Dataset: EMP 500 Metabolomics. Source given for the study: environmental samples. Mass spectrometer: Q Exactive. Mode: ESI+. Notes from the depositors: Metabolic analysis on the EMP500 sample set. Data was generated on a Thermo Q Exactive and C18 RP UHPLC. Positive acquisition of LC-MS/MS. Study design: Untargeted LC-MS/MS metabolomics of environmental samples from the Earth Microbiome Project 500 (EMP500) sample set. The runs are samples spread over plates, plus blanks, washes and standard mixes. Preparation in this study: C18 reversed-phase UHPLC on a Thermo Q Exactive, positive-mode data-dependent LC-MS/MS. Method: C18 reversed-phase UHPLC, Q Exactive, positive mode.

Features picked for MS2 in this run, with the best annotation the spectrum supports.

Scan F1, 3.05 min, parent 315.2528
m/z: 67.0546 height: 318 ann: C5H7+;
m/z: 69.0702 height: 145 ann: C5H9+;
m/z: 81.0701 height: 569 ann: C6H9+;
m/z: 95.0856 height: 579 ann: C7H11+;
m/z: 107.0856 height: 140 ann: C8H11+;
m/z: 109.1013 height: 395 ann: C8H13+;
m/z: 121.1013 height: 192 ann: C9H13+;
m/z: 123.1169 height: 244 ann: C9H15+;
m/z: 135.1169 height: 193 ann: C10H15+;
m/z: 243.2113 height: 146 ann: C18H27+ loss of H8O4;
m/z: 261.2211 height: 340 ann: C18H29O+ loss of 3 H2O;
m/z: 279.2316 height: 999 ann: C18H31O2+ loss of 2 H2O;
m/z: 280.2349 height: 128;
m/z: 297.2421 height: 137 ann: C18H33O3+ loss of H2O
What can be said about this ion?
C18H35O4+; most likely C18H34O4 as [M+H]+. No structure assigned. (p = 0.81).
Possible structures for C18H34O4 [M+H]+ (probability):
- 18-hydroxy-(9,10)-epoxy-octadecanoate, O=C(O)CCCCCCCC1OC1CCCCCCCCO: 0.10
- not listed: 0.90

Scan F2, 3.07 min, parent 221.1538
m/z: 81.0702 height: 237 ann: C6H9+;
m/z: 90.9770 height: 269;
m/z: 107.0861 height: 250 ann: C8H11+;
m/z: 119.0856 height: 285 ann: C9H11+;
m/z: 121.1013 height: 223 ann: C9H13+;
m/z: 123.0804 height: 317 ann: C8H11O+ loss of C6H10O;
m/z: 145.1014 height: 420 ann: C11H13+ loss of C3H8O2;
m/z: 161.0965 height: 140 ann: C11H13O+ loss of C3H8O;
m/z: 161.1326 height: 614 ann: C12H17+ loss of C2H4O2;
m/z: 163.1118 height: 136 ann: C11H15O+ loss of C3H6O;
m/z: 179.1437 height: 261 ann: C12H19O+ loss of C2H2O;
m/z: 185.1328 height: 788 ann: C14H17+ loss of 2 H2O;
m/z: 203.1435 height: 991 ann: C14H19O+ loss of H2O;
m/z: 221.1536 height: 999 ann: C14H21O2+ (precursor)
What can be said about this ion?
C14H21O2+; most likely C14H20O2 as [M+H]+. No structure assigned. (p = 0.84)

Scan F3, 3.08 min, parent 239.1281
m/z: 57.0340 height: 42 ann: C3H5O+;
m/z: 59.0496 height: 872 ann: C3H7O+;
m/z: 89.0598 height: 122 ann: C4H9O2+;
m/z: 105.0336 height: 999 ann: C7H5O+;
m/z: 133.0860 height: 42 ann: C6H13O3+;
m/z: 163.0755 height: 840 ann: C10H11O2+ loss of C3H8O2;
m/z: 164.0783 height: 41
Identity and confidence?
C13H19O4+; most likely C13H18O4 as [M+H]+. No structure assigned. (p = 0.98).
Possible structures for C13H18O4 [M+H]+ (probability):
- 2-[2-(2-methoxyethoxy)ethoxy]-1-phenylethanone, COCCOCCOCC(=O)c1ccccc1: 0.14
- 1-(2-hydroxypropoxy)propan-2-yl benzoate, CC(O)COCC(C)OC(=O)c1ccccc1: 0.09
- not listed: 0.77

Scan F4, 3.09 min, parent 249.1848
m/z: 67.0546 height: 209 ann: C5H7+;
m/z: 79.0544 height: 276 ann: C6H7+;
m/z: 81.0701 height: 239 ann: C6H9+;
m/z: 91.0543 height: 138 ann: C7H7+;
m/z: 93.0700 height: 510 ann: C7H9+;
m/z: 95.0856 height: 233 ann: C7H11+;
m/z: 107.0856 height: 394 ann: C8H11+;
m/z: 121.1012 height: 745 ann: C9H13+;
m/z: 133.1012 height: 177 ann: C10H13+;
m/z: 135.1169 height: 308 ann: C10H15+;
m/z: 137.0962 height: 148 ann: C9H13O+;
m/z: 213.1635 height: 147 ann: C16H21+ loss of 2 H2O;
m/z: 216.1021 height: 144;
m/z: 249.1849 height: 999 ann: C16H25O2+ (precursor)
Best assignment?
Ion formula C16H25O2+; adduct and structure open. (p = 1.00)

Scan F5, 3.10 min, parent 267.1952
m/z: 81.0700 height: 208 ann: C6H9+;
m/z: 83.0857 height: 202 ann: C6H11+;
m/z: 93.0700 height: 304 ann: C7H9+;
m/z: 95.0856 height: 193 ann: C7H11+;
m/z: 107.0856 height: 249 ann: C8H11+;
m/z: 121.1012 height: 618 ann: C9H13+;
m/z: 133.1012 height: 272 ann: C10H13+;
m/z: 135.1168 height: 237 ann: C10H15+;
m/z: 137.0961 height: 396 ann: C9H13O+;
m/z: 151.1118 height: 256 ann: C10H15O+;
m/z: 213.1638 height: 235 ann: C16H21+ loss of 3 H2O;
m/z: 231.1746 height: 199 ann: C16H23O+ loss of 2 H2O;
m/z: 249.1849 height: 999 ann: C16H25O2+ loss of H2O;
m/z: 267.1954 height: 228 ann: C16H27O3+ (precursor)
What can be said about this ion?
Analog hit: FA 18:2;O3 | [M+H-2H2O]+ | delta -26.0157 | -C2H2. Ion formula C16H27O3+. The link is tentative.

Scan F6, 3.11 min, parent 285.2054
m/z: 67.0546 height: 105 ann: C5H7+;
m/z: 79.0544 height: 101 ann: C6H7+;
m/z: 81.0701 height: 172 ann: C6H9+;
m/z: 93.0700 height: 321 ann: C7H9+;
m/z: 95.0857 height: 168 ann: C7H11+;
m/z: 107.0856 height: 182 ann: C8H11+;
m/z: 121.1012 height: 420 ann: C9H13+;
m/z: 133.1011 height: 167 ann: C10H13+;
m/z: 135.1168 height: 156 ann: C10H15+;
m/z: 137.0963 height: 121 ann: C9H13O+;
m/z: 147.1170 height: 152 ann: C11H15+;
m/z: 213.1633 height: 114 ann: C16H21+ loss of H8O4;
m/z: 231.1747 height: 135 ann: C16H23O+ loss of 3 H2O;
m/z: 249.1849 height: 999 ann: C16H25O2+ loss of 2 H2O
Annotation?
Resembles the [M+H-H2O]+ spectrum of FA 18:2;O3 (m/z 311.2217); the precursor differs by -C2H2. That gives C16H29O4+. The formula is firmer than the structure.

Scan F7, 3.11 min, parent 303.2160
m/z: 57.0703 height: 312 ann: C4H9+;
m/z: 81.0702 height: 96 ann: C6H9+;
m/z: 93.0699 height: 152 ann: C7H9+;
m/z: 95.0855 height: 128 ann: C7H11+;
m/z: 107.0856 height: 140 ann: C8H11+;
m/z: 121.1013 height: 344 ann: C9H13+;
m/z: 133.1011 height: 133 ann: C10H13+;
m/z: 135.1171 height: 116 ann: C10H15+;
m/z: 149.0963 height: 130 ann: C10H13O+;
m/z: 175.0157 height: 438;
m/z: 213.1639 height: 88 ann: C16H21+ loss of H10O5;
m/z: 231.0780 height: 416;
m/z: 249.1848 height: 999 ann: C16H25O2+ loss of 3 H2O;
m/z: 267.1952 height: 91 ann: C16H27O3+ loss of 2 H2O
What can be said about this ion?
C16H31O5+; most likely C16H30O5 as [M+H]+. No structure assigned. Class: Fatty Acyls. (p = 0.96)

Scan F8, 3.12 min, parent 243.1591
m/z: 95.0491 height: 80 ann: C6H7O+;
m/z: 95.0856 height: 79 ann: C7H11+;
m/z: 109.1012 height: 999 ann: C8H13+;
m/z: 110.1045 height: 44;
m/z: 119.0855 height: 49 ann: C9H11+;
m/z: 123.1168 height: 158 ann: C9H15+;
m/z: 127.1118 height: 552 ann: C8H15O+;
m/z: 133.1011 height: 56 ann: C10H13+;
m/z: 137.0962 height: 151 ann: C9H13O+;
m/z: 155.1067 height: 61 ann: C9H15O2+ loss of C4H8O2;
m/z: 161.0962 height: 88 ann: C11H13O+ loss of C2H10O3;
m/z: 173.1174 height: 130 ann: C9H17O3+ loss of C4H6O;
m/z: 179.1067 height: 292 ann: C11H15O2+ loss of C2H8O2;
m/z: 197.1173 height: 168 ann: C11H17O3+ loss of C2H6O
What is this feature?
C13H23O4+; most likely C13H22O4 as [M+H]+. No structure assigned. (p = 0.99).
Possible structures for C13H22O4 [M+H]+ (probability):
- CCOC(=O)CC12OC(CCC1C)C(C)(C)O2: 0.05
- ethyl 3-methyl-2-(6-oxoheptyl)oxirane-2-carboxylate, CCOC(=O)C1(CCCCCC(C)=O)OC1C: 0.03
- not listed: 0.92

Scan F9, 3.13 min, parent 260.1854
m/z: 95.0493 height: 78 ann: C6H7O+;
m/z: 95.0855 height: 87 ann: C7H11+;
m/z: 109.1013 height: 999 ann: C8H13+;
m/z: 119.0855 height: 69 ann: C9H11+;
m/z: 123.1169 height: 290 ann: C9H15+;
m/z: 127.1118 height: 792 ann: C8H15O+;
m/z: 133.1015 height: 67 ann: C10H13+;
m/z: 137.0960 height: 197 ann: C9H13O+;
m/z: 155.1065 height: 151 ann: C9H15O2+;
m/z: 161.0960 height: 121 ann: C11H13O+ loss of C2H13NO3;
m/z: 173.1175 height: 235 ann: C9H17O3+ loss of C4H9NO;
m/z: 179.1067 height: 700 ann: C11H15O2+ loss of C2H11NO2;
m/z: 197.1173 height: 792 ann: C11H17O3+ loss of C2H9NO;
m/z: 225.1487 height: 266 ann: C13H21O3+ loss of H2O + NH3
What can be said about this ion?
Ion formula C13H26NO4+; adduct and structure open. (p = 1.00)

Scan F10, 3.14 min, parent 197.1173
m/z: 67.0546 height: 64 ann: C5H7+;
m/z: 69.0703 height: 63 ann: C5H9+;
m/z: 71.0493 height: 55 ann: C4H7O+;
m/z: 81.0701 height: 79 ann: C6H9+;
m/z: 95.0856 height: 94 ann: C7H11+;
m/z: 109.1013 height: 999 ann: C8H13+ loss of C3H4O3;
m/z: 113.9638 height: 148;
m/z: 119.0855 height: 98 ann: C9H11+ loss of C2H6O3;
m/z: 121.1012 height: 81 ann: C9H13+ loss of C2H4O3;
m/z: 123.1166 height: 63 ann: C9H15+ loss of C2H2O3;
m/z: 127.1119 height: 179 ann: C8H15O+ loss of C3H2O2;
m/z: 131.9745 height: 81;
m/z: 179.1071 height: 75 ann: C11H15O2+ loss of H2O
What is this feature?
Ion formula C11H17O3+; adduct and structure open. (p = 1.00)

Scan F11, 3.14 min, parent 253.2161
m/z: 55.0548 height: 397 ann: C4H7+;
m/z: 67.0546 height: 347 ann: C5H7+;
m/z: 69.0702 height: 999 ann: C5H9+;
m/z: 81.0701 height: 731 ann: C6H9+;
m/z: 83.0857 height: 730 ann: C6H11+;
m/z: 95.0856 height: 751 ann: C7H11+;
m/z: 97.1013 height: 769 ann: C7H13+;
m/z: 109.1012 height: 458 ann: C8H13+;
m/z: 121.1013 height: 474 ann: C9H13+;
m/z: 133.1013 height: 434 ann: C10H13+;
m/z: 135.1170 height: 490 ann: C10H15+;
m/z: 147.1171 height: 318;
m/z: 217.1955 height: 553 ann: C16H25+ loss of 2 H2O;
m/z: 235.2060 height: 336 ann: C16H27O+ loss of H2O
What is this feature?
Ion formula C16H29O2+; adduct and structure open. Class: Fatty Acyls. (p = 1.00)

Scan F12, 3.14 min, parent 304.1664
m/z: 57.0704 height: 227 ann: C4H9+;
m/z: 91.0542 height: 66 ann: C7H7+;
m/z: 95.0858 height: 63 ann: C7H11+;
m/z: 175.0156 height: 999 ann: C6H8O4P+;
m/z: 231.0781 height: 918 ann: C10H16O4P+ loss of C4H11N;
m/z: 287.1390 height: 91
Identity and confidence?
C14H27NO4P+; most likely C14H23O4P as [M+NH4]+. No structure assigned. (p = 0.94).
Possible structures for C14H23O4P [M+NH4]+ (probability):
- dibutyl phenyl phosphate, CCCCOP(=O)(OCCCC)Oc1ccccc1: 0.10
- (2,4-ditert-butylphenyl) dihydrogen phosphate, CC(C)(C)c1ccc(OP(=O)(O)O)c(C(C)(C)C)c1: 0.09
- (3,5-ditert-butylphenyl) dihydrogen phosphate, CC(C)(C)c1cc(OP(=O)(O)O)cc(C(C)(C)C)c1: 0.05
- not listed: 0.76

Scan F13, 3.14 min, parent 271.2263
m/z: 55.0547 height: 408 ann: C4H7+;
m/z: 67.0546 height: 358 ann: C5H7+;
m/z: 69.0702 height: 999 ann: C5H9+;
m/z: 81.0700 height: 760 ann: C6H9+;
m/z: 83.0857 height: 778 ann: C6H11+;
m/z: 95.0856 height: 849 ann: C7H11+;
m/z: 97.1012 height: 925 ann: C7H13+;
m/z: 109.1013 height: 447 ann: C8H13+;
m/z: 111.1169 height: 309 ann: C8H15+;
m/z: 121.1012 height: 489 ann: C9H13+;
m/z: 133.1012 height: 349;
m/z: 135.1168 height: 511 ann: C10H15+;
m/z: 217.1953 height: 516;
m/z: 235.2057 height: 326
What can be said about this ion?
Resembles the [M+H]+ spectrum of FA 16:1 (m/z 255.2319); the precursor differs by +O. That gives C16H30O3 ([M+H]+). Suggests an extra oxygen (hydroxylated or oxidized form). The scaffold is a hypothesis.

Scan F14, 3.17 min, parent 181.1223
m/z: 81.0701 height: 21 ann: C6H9+;
m/z: 93.0699 height: 32 ann: C7H9+ loss of C4H8O2;
m/z: 95.0856 height: 58 ann: C7H11+ loss of C4H6O2;
m/z: 107.0856 height: 98 ann: C8H11+ loss of C3H6O2;
m/z: 119.0857 height: 11 ann: C9H11+ loss of C2H6O2;
m/z: 121.1012 height: 63 ann: C9H13+ loss of C2H4O2;
m/z: 123.0805 height: 19 ann: C8H11O+ loss of C3H6O;
m/z: 125.0597 height: 19 ann: C7H9O2+ loss of C4H8;
m/z: 135.1169 height: 210 ann: C10H15+ loss of CH2O2;
m/z: 136.1204 height: 14;
m/z: 139.0754 height: 38 ann: C8H11O2+ loss of C3H6;
m/z: 145.1013 height: 44 ann: C11H13+ loss of 2 H2O;
m/z: 163.1119 height: 172 ann: C11H15O+ loss of H2O;
m/z: 181.1224 height: 999 ann: C11H17O2+ (precursor)
Identity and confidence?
[M+H]+ of Dihydroactinidiolide (C11H16O2); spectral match. CC1(C)CCCC2(C)OC(=O)C=C12. Belongs to Benzofurans.

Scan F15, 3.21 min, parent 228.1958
m/z: 55.0548 height: 179 ann: C4H7+;
m/z: 67.0546 height: 315 ann: C5H7+;
m/z: 69.0703 height: 211 ann: C5H9+;
m/z: 81.0701 height: 457 ann: C6H9+;
m/z: 83.0858 height: 423 ann: C6H11+;
m/z: 93.0700 height: 128 ann: C7H9+;
m/z: 95.0856 height: 999 ann: C7H11+;
m/z: 97.1013 height: 261 ann: C7H13+;
m/z: 109.1013 height: 597 ann: C8H13+;
m/z: 119.0857 height: 187 ann: C9H11+;
m/z: 133.1014 height: 240 ann: C10H13+ loss of C3H13NO2;
m/z: 175.1484 height: 635 ann: C13H19+ loss of 2 H2O + NH3;
m/z: 193.1590 height: 223 ann: C13H21O+ loss of H2O + NH3;
m/z: 228.1969 height: 138 ann: C13H26NO2+ (precursor)
What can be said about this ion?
Ion formula C13H26NO2+; adduct and structure open. Class: Fatty Acyls. (p = 1.00)

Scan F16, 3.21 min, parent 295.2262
m/z: 67.0546 height: 558 ann: C5H7+;
m/z: 81.0700 height: 950 ann: C6H9+;
m/z: 93.0701 height: 659 ann: C7H9+;
m/z: 95.0855 height: 840 ann: C7H11+;
m/z: 107.0856 height: 527 ann: C8H11+;
m/z: 109.1013 height: 598 ann: C8H13+;
m/z: 119.0856 height: 431 ann: C9H11+;
m/z: 121.1011 height: 788 ann: C9H13+;
m/z: 123.0803 height: 479 ann: C8H11O+;
m/z: 123.1169 height: 691 ann: C9H15+;
m/z: 133.1014 height: 410 ann: C10H13+;
m/z: 135.1168 height: 666 ann: C10H15+;
m/z: 277.2162 height: 999 ann: C18H29O2+ loss of H2O;
m/z: 295.2248 height: 675 ann: C18H31O3+ (precursor)
Identity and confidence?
Ion formula C18H31O3+; adduct and structure open. (p = 1.00)

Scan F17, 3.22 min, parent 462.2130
m/z: 69.0338 height: 251 ann: C4H5O+;
m/z: 83.0492 height: 91 ann: C5H7O+;
m/z: 85.0289 height: 56 ann: C4H5O2+;
m/z: 107.0859 height: 52 ann: C8H11+;
m/z: 111.0448 height: 76 ann: C6H7O2+;
m/z: 119.0856 height: 999 ann: C9H11+;
m/z: 121.1016 height: 42 ann: C9H13+;
m/z: 129.0549 height: 106 ann: C6H9O3+;
m/z: 133.0650 height: 142 ann: C9H9O+;
m/z: 135.0805 height: 169 ann: C9H11O+;
m/z: 147.0652 height: 196 ann: C6H11O4+;
m/z: 149.0597 height: 174 ann: C9H9O2+;
m/z: 165.0548 height: 91 ann: C9H9O3+;
m/z: 311.1137 height: 77 ann: C15H19O7+
Which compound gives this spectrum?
C24H32NO8+; most likely C24H28O8 as [M+NH4]+. No structure assigned. (p = 0.98)

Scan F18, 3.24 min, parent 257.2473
m/z: 55.0547 height: 218 ann: C4H7+;
m/z: 57.0704 height: 134 ann: C4H9+;
m/z: 67.0546 height: 385 ann: C5H7+;
m/z: 69.0702 height: 533 ann: C5H9+;
m/z: 71.0494 height: 117 ann: C4H7O+;
m/z: 81.0701 height: 741 ann: C6H9+;
m/z: 83.0857 height: 621 ann: C6H11+;
m/z: 95.0856 height: 999 ann: C7H11+;
m/z: 97.1012 height: 433 ann: C7H13+;
m/z: 109.1013 height: 611 ann: C8H13+;
m/z: 111.1169 height: 125 ann: C8H15+;
m/z: 123.1169 height: 246 ann: C9H15+;
m/z: 137.1325 height: 91 ann: C10H17+;
m/z: 257.2476 height: 58 ann: C16H33O2+ (precursor)
Best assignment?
Level 3: related to FA 16:1, with +H2 (+2.0157 Da). Ion C16H33O2+, neutral C16H32O2. Likely change: two more hydrogens (a reduced form). The scaffold is a hypothesis.

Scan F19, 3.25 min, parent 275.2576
m/z: 55.0547 height: 185 ann: C4H7+;
m/z: 57.0704 height: 154 ann: C4H9+;
m/z: 67.0546 height: 343 ann: C5H7+;
m/z: 69.0702 height: 525 ann: C5H9+;
m/z: 71.0494 height: 108 ann: C4H7O+;
m/z: 81.0701 height: 794 ann: C6H9+;
m/z: 83.0857 height: 670 ann: C6H11+;
m/z: 95.0856 height: 999 ann: C7H11+;
m/z: 97.1012 height: 503 ann: C7H13+;
m/z: 109.1013 height: 640 ann: C8H13+;
m/z: 111.1169 height: 157 ann: C8H15+;
m/z: 123.1168 height: 303 ann: C9H15+;
m/z: 137.1326 height: 126 ann: C10H17+;
m/z: 257.2474 height: 105 ann: C16H33O2+ loss of H2O
Which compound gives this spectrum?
C16H35O3+; most likely C16H34O3 as [M+H]+. No structure assigned. (p = 0.95)

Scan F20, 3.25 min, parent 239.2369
m/z: 55.0548 height: 249 ann: C4H7+;
m/z: 57.0704 height: 184 ann: C4H9+;
m/z: 67.0546 height: 399 ann: C5H7+;
m/z: 69.0702 height: 558 ann: C5H9+;
m/z: 71.0495 height: 297 ann: C4H7O+;
m/z: 81.0701 height: 825 ann: C6H9+;
m/z: 83.0857 height: 584 ann: C6H11+;
m/z: 89.0597 height: 164;
m/z: 95.0856 height: 999 ann: C7H11+;
m/z: 97.1012 height: 434 ann: C7H13+;
m/z: 109.1013 height: 567 ann: C8H13+;
m/z: 111.1169 height: 162 ann: C8H15+;
m/z: 123.1169 height: 298 ann: C9H15+;
m/z: 239.2370 height: 240 ann: C16H31O+ (precursor)
Which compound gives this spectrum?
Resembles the [M+H-H2O]+ spectrum of FA 16:1 (m/z 237.2213); the precursor differs by +H2. Ion formula C16H31O+. Suggests two more hydrogens (a reduced form). Treat the relationship as a lead only.

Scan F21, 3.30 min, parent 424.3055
m/z: 62.0605 height: 47 ann: C2H8NO+;
m/z: 81.0702 height: 84 ann: C6H9+;
m/z: 102.0914 height: 999 ann: C5H12NO+;
m/z: 123.1170 height: 197 ann: C9H15+;
m/z: 424.3065 height: 276 ann: C24H42NO5+ (precursor)
Annotation?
Ion formula C24H42NO5+; adduct and structure open. (p = 0.99)

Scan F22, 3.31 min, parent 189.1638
m/z: 69.0338 height: 16;
m/z: 69.0701 height: 37 ann: C5H9+;
m/z: 83.0856 height: 44 ann: C6H11+;
m/z: 95.0854 height: 97 ann: C7H11+ loss of C7H10;
m/z: 105.0701 height: 97 ann: C8H9+ loss of C6H12;
m/z: 107.0855 height: 37 ann: C8H11+ loss of C6H10;
m/z: 111.0803 height: 28;
m/z: 119.0855 height: 172 ann: C9H11+ loss of C5H10;
m/z: 125.0707 height: 18;
m/z: 133.1011 height: 147 ann: C10H13+ loss of C4H8;
m/z: 147.0657 height: 17;
m/z: 147.1168 height: 202 ann: C11H15+ loss of C3H6;
m/z: 175.1484 height: 54 ann: C13H19+ loss of CH2;
m/z: 189.1638 height: 999 ann: C14H21+ (precursor)
What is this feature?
Ion formula C14H21+; adduct and structure open. (p = 1.00)

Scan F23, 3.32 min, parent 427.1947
m/z: 81.0700 height: 65 ann: C6H9+;
m/z: 95.0854 height: 63 ann: C7H11+;
m/z: 101.0600 height: 138 ann: C5H9O2+;
m/z: 119.0859 height: 50 ann: C9H11+;
m/z: 133.0649 height: 42 ann: C9H9O+;
m/z: 145.1008 height: 50 ann: C11H13+;
m/z: 209.0793 height: 153 ann: C9H14NaO4+;
m/z: 223.0943 height: 60 ann: C10H16NaO4+;
m/z: 227.0897 height: 148 ann: C9H16NaO5+;
m/z: 241.1055 height: 241 ann: C10H18NaO5+;
m/z: 309.1297 height: 275 ann: C14H22NaO6+;
m/z: 327.1413 height: 200 ann: C14H24NaO7+;
m/z: 341.1564 height: 57 ann: C15H26NaO7+ loss of C4H6O2;
m/z: 427.1942 height: 999 ann: C19H32NaO9+ (precursor)
Which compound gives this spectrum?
C19H32NaO9+; most likely C19H32O9 as [M+Na]+. No structure assigned. (p = 0.94)

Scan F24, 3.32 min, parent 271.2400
m/z: 81.0701 height: 149 ann: C6H9+;
m/z: 95.0856 height: 193 ann: C7H11+;
m/z: 109.1013 height: 163 ann: C8H13+;
m/z: 119.0857 height: 149 ann: C9H11+;
m/z: 121.1013 height: 148 ann: C9H13+;
m/z: 145.1013 height: 190 ann: C11H13+;
m/z: 147.1169 height: 133 ann: C11H15+;
m/z: 159.1170 height: 380 ann: C12H15+;
m/z: 161.1326 height: 126 ann: C12H17+;
m/z: 175.1483 height: 192 ann: C13H19+ loss of C7H12;
m/z: 187.1482 height: 171 ann: C14H19+ loss of C6H12;
m/z: 189.1639 height: 183 ann: C14H21+ loss of C6H10;
m/z: 201.1638 height: 149 ann: C15H21+ loss of C5H10;
m/z: 271.2418 height: 999 ann: C20H31+ (precursor)
Best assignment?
Ion formula C20H31+; adduct and structure open. (p = 1.00)

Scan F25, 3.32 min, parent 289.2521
m/z: 95.0856 height: 426 ann: C7H11+;
m/z: 107.0855 height: 440 ann: C8H11+;
m/z: 109.1012 height: 513 ann: C8H13+;
m/z: 119.0857 height: 530 ann: C9H11+;
m/z: 121.1013 height: 333 ann: C9H13+;
m/z: 145.1012 height: 425 ann: C11H13+;
m/z: 147.1171 height: 338 ann: C11H15+;
m/z: 159.1170 height: 785 ann: C12H15+;
m/z: 161.1326 height: 520 ann: C12H17+;
m/z: 179.1431 height: 554 ann: C12H19O+;
m/z: 187.1483 height: 488 ann: C14H19+;
m/z: 191.1793 height: 529 ann: C14H23+ loss of C6H10O;
m/z: 271.2418 height: 999 ann: C20H31+ loss of H2O;
m/z: 289.2517 height: 651 ann: C20H33O+ (precursor)
Which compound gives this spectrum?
Ion formula C20H33O+; adduct and structure open. (p = 1.00)

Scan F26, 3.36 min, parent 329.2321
m/z: 81.0701 height: 378 ann: C6H9+;
m/z: 83.0855 height: 240 ann: C6H11+;
m/z: 87.0441 height: 276 ann: C4H7O2+;
m/z: 95.0856 height: 365 ann: C7H11+;
m/z: 97.1012 height: 300 ann: C7H13+;
m/z: 109.1012 height: 384 ann: C8H13+;
m/z: 115.0390 height: 537 ann: C5H7O3+;
m/z: 119.0860 height: 243 ann: C9H11+;
m/z: 121.1012 height: 229 ann: C9H13+;
m/z: 123.1168 height: 295 ann: C9H15+;
m/z: 137.0962 height: 999 ann: C9H13O+;
m/z: 155.1066 height: 403 ann: C9H15O2+;
m/z: 275.2001 height: 301 ann: C18H27O2+ loss of 3 H2O;
m/z: 293.2112 height: 540 ann: C18H29O3+ loss of 2 H2O
What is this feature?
Ion formula C18H33O5+; adduct and structure open. (p = 1.00)

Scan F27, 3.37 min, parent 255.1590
m/z: 57.0703 height: 81 ann: C4H9+;
m/z: 95.0856 height: 55 ann: C7H11+;
m/z: 109.1012 height: 171 ann: C8H13+;
m/z: 125.0961 height: 46 ann: C8H13O+;
m/z: 137.0962 height: 63 ann: C9H13O+;
m/z: 139.0754 height: 122 ann: C8H11O2+;
m/z: 149.1326 height: 105 ann: C11H17+;
m/z: 151.1482 height: 114 ann: C11H19+;
m/z: 167.1432 height: 79 ann: C11H19O+ loss of C3H4O3;
m/z: 191.1432 height: 42 ann: C13H19O+ loss of CH2O2 + H2O;
m/z: 193.1587 height: 41 ann: C13H21O+ loss of CH2O3;
m/z: 195.1381 height: 999 ann: C12H19O2+ loss of C2H4O2;
m/z: 196.1414 height: 53;
m/z: 255.1590 height: 94 ann: C14H23O4+ (precursor)
Identity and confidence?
Ion formula C14H23O4+; adduct and structure open. (p = 0.99)

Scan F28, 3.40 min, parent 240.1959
m/z: 67.0546 height: 251 ann: C5H7+;
m/z: 69.0702 height: 122 ann: C5H9+;
m/z: 81.0701 height: 540 ann: C6H9+;
m/z: 83.0858 height: 136 ann: C6H11+;
m/z: 89.0598 height: 134;
m/z: 93.0699 height: 167 ann: C7H9+;
m/z: 95.0856 height: 999 ann: C7H11+;
m/z: 107.0856 height: 168 ann: C8H11+;
m/z: 109.1012 height: 315 ann: C8H13+;
m/z: 121.1013 height: 264 ann: C9H13+;
m/z: 135.1167 height: 169 ann: C10H15+;
m/z: 187.1481 height: 192 ann: C14H19+ loss of 2 H2O + NH3;
m/z: 223.1692 height: 216 ann: C14H23O2+ loss of NH3;
m/z: 240.1963 height: 123 ann: C14H26NO2+ (precursor)
What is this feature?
Ion formula C14H26NO2+; adduct and structure open. (p = 0.99)

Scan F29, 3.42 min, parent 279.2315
m/z: 67.0546 height: 701 ann: C5H7+;
m/z: 69.0702 height: 150 ann: C5H9+;
m/z: 81.0701 height: 959 ann: C6H9+;
m/z: 83.0857 height: 168 ann: C6H11+;
m/z: 93.0700 height: 154 ann: C7H9+;
m/z: 95.0856 height: 999 ann: C7H11+;
m/z: 107.0856 height: 151 ann: C8H11+;
m/z: 109.1013 height: 498 ann: C8H13+;
m/z: 121.1013 height: 211 ann: C9H13+;
m/z: 123.1169 height: 215 ann: C9H15+;
m/z: 135.1168 height: 175 ann: C10H15+;
m/z: 147.1167 height: 135 ann: C11H15+;
m/z: 261.2223 height: 136 ann: C18H29O+ loss of H2O;
m/z: 279.2312 height: 212 ann: C18H31O2+ (precursor)
Which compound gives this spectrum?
Ion formula C18H31O2+; adduct and structure open. (p = 1.00)

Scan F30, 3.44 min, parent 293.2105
m/z: 81.0701 height: 421 ann: C6H9+;
m/z: 85.0650 height: 216 ann: C5H9O+;
m/z: 93.0702 height: 268 ann: C7H9+;
m/z: 95.0857 height: 516 ann: C7H11+;
m/z: 107.0859 height: 389 ann: C8H11+;
m/z: 109.1014 height: 349 ann: C8H13+;
m/z: 119.0857 height: 222 ann: C9H11+;
m/z: 121.1013 height: 276 ann: C9H13+;
m/z: 133.1019 height: 207 ann: C10H13+;
m/z: 145.1017 height: 208 ann: C11H13+;
m/z: 163.1124 height: 188 ann: C11H15O+;
m/z: 171.1380 height: 243 ann: C10H19O2+;
m/z: 275.2004 height: 520 ann: C18H27O2+ loss of H2O;
m/z: 293.2099 height: 999 ann: C18H29O3+ (precursor)
Best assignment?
Ion formula C18H29O3+; adduct and structure open. Class: Fatty Acyls. (p = 1.00)

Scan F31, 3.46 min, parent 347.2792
m/z: 81.0701 height: 82 ann: C6H9+;
m/z: 95.0858 height: 133 ann: C7H11+;
m/z: 109.1012 height: 78 ann: C8H13+;
m/z: 113.0598 height: 999 ann: C6H9O2+;
m/z: 121.1014 height: 92 ann: C9H13+;
m/z: 123.1170 height: 73 ann: C9H15+;
m/z: 279.2320 height: 82 ann: C18H31O2+ loss of CH8O3
Annotation?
C19H39O5+; most likely C19H38O5 as [M+H]+. No structure assigned. Class: Fatty Acyls. (p = 0.95)

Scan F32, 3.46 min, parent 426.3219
m/z: 81.0701 height: 77 ann: C6H9+;
m/z: 102.0915 height: 999 ann: C5H12NO+;
m/z: 123.1169 height: 178 ann: C9H15+;
m/z: 128.1075 height: 44 ann: C7H14NO+;
m/z: 426.3220 height: 314 ann: C24H44NO5+ (precursor)
Annotation?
Best ion formula, uncertain: C24H44NO5+. (p = 0.81)

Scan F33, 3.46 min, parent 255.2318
m/z: 55.0547 height: 196 ann: C4H7+;
m/z: 67.0546 height: 461 ann: C5H7+;
m/z: 69.0703 height: 216 ann: C5H9+;
m/z: 81.0701 height: 999 ann: C6H9+;
m/z: 83.0857 height: 259 ann: C6H11+;
m/z: 93.0700 height: 165 ann: C7H9+;
m/z: 95.0856 height: 788 ann: C7H11+;
m/z: 97.1013 height: 211 ann: C7H13+;
m/z: 107.0857 height: 183 ann: C8H11+;
m/z: 109.1013 height: 440 ann: C8H13+;
m/z: 121.1013 height: 375 ann: C9H13+;
m/z: 123.1171 height: 320 ann: C9H15+;
m/z: 135.1168 height: 298 ann: C10H15+;
m/z: 195.1383 height: 388
Annotation?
Ion formula C16H31O2+; adduct and structure open. (p = 1.00)
